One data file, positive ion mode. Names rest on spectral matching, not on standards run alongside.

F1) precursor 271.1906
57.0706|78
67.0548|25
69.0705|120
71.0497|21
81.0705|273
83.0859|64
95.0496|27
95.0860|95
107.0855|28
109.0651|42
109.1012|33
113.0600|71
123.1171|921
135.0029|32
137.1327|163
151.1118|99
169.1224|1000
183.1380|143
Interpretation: C15H27O4+; most likely C15H26O4 as [M+H]+. No structure assigned. tR 10.1 min.
Peak formulas, by exact mass: 57.0706 = C4H9+ | 69.0705 = C5H9+ | 81.0705 = C6H9+ | 83.0859 = C6H11+ | 95.0860 = C7H11+ | 109.0651 = C7H9O+ | 113.0600 = C6H9O2+ | 123.1171 = C9H15+ | 137.1327 = C10H17+ | 151.1118 = C10H15O+ | 169.1224 = C10H17O2+ | 183.1380 = C11H19O2+ (loss of C4H8O2)

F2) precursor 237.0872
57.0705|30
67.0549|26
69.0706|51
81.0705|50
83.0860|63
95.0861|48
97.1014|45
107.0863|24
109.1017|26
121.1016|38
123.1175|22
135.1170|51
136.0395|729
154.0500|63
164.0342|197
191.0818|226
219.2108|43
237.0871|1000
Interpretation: Composition C11H13N2O4+; not identified further. tR 10.2 min.
Peak formulas, by exact mass: 57.0705 = C4H9+ | 69.0706 = C5H9+ | 81.0705 = C6H9+ | 95.0861 = C7H11+ | 121.1016 = C9H13+ | 136.0395 = C7H6NO2+ | 154.0500 = C7H8NO3+ (loss of C4H5NO) | 164.0342 = C8H6NO3+ (loss of C3H7NO) | 191.0818 = C10H11N2O2+ (loss of CH2O2) | 237.0871 = C11H13N2O4+ (precursor)

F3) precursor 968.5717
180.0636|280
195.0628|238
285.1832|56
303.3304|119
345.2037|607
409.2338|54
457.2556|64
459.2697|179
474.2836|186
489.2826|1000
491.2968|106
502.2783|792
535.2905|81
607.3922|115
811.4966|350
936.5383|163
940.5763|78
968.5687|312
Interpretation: No confident match or formula. tR 10.2 min.

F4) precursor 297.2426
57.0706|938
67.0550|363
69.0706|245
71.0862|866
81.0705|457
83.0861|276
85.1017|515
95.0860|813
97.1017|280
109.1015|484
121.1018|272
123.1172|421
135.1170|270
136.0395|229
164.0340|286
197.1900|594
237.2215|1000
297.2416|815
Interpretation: Composition C18H33O3+; not identified further. tR 10.3 min.
Peak formulas, by exact mass: 57.0706 = C4H9+ | 67.0550 = C5H7+ | 69.0706 = C5H9+ | 71.0862 = C5H11+ | 81.0705 = C6H9+ | 83.0861 = C6H11+ | 85.1017 = C6H13+ | 95.0860 = C7H11+ | 97.1017 = C7H13+ | 109.1015 = C8H13+ | 121.1018 = C9H13+ | 123.1172 = C9H15+ | 135.1170 = C10H15+ | 197.1900 = C13H25O+ | 237.2215 = C16H29O+ (loss of C2H4O2) | 297.2416 = C18H33O3+ (precursor)

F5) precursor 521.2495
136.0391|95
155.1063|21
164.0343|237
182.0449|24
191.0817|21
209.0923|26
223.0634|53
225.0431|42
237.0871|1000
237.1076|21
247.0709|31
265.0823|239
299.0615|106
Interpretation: Putatively Antimycin A3 (C26H36N2O9, [M+H]+): CCCCC1C(=O)OC(C)C(NC(=O)c2cccc(NC=O)c2O)C(=O)OC(C)C1OC(=O)CC(C)C. (Benzene and substituted derivatives). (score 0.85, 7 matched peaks). tR 10.3 min.
Peak formulas, by exact mass: 136.0391 = C7H6NO2+ (*c1cccc(NC=O)c1O) | 155.1063 = C9H15O2+ | 164.0343 = C8H6NO3+ (*C(=O)c1cccc(NC=O)c1O) | 191.0817 = C10H11N2O2+ | 209.0923 = C10H13N2O3+ | 237.0871 = C11H13N2O4+ | 247.0709 = C12H11N2O4+ | 265.0823 = C12H13N2O5+

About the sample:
Instrument: Q Exactive HF
Preparation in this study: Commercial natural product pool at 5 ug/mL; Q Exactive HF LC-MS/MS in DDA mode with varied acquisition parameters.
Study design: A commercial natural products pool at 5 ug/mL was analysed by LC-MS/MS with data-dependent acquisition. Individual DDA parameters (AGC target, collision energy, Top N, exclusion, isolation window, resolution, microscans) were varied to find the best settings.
Sample metadata: dose: 5 ug/mL; method: DDA, NCE 30; material: commercial natural products pool
Data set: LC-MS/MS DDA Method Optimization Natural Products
Tags: Natural compounds, Parameters, DDA
MassIVE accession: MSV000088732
